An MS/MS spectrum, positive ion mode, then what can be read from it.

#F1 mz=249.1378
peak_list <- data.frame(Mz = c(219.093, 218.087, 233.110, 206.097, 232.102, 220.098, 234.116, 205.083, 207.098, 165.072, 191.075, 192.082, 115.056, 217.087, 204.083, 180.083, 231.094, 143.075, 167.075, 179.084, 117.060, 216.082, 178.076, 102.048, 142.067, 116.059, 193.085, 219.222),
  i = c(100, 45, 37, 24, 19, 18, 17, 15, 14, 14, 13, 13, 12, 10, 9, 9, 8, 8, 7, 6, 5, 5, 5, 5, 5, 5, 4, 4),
  label = c("C15H11N2+ (loss of C2H6)", NA, "C16H13N2+ (loss of CH4)", "C15H12N+ (loss of C2H5N)", NA, NA, NA, NA, NA, NA, NA, "C14H10N+ (loss of C3H7N)", NA, NA, NA, NA, NA, NA, NA, "C14H11+ (loss of C3H6N2)", NA, NA, NA, NA, NA, NA, NA, NA))
Interpretation: The ion is C17H17N2+.

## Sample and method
Material: standard: 6%2C7-dihydroflavopereirine
Run type: standard
Extract: methanol
Method: Agilent 6530 ESI-Q-TOF positive mode, C18, MS/MS 30/50/70 eV
Title: MetaboLights MTBLS142 - GNPS Collected tandem mass spectrometry data on monoterpene indole alkaloids from natural product chemistry research
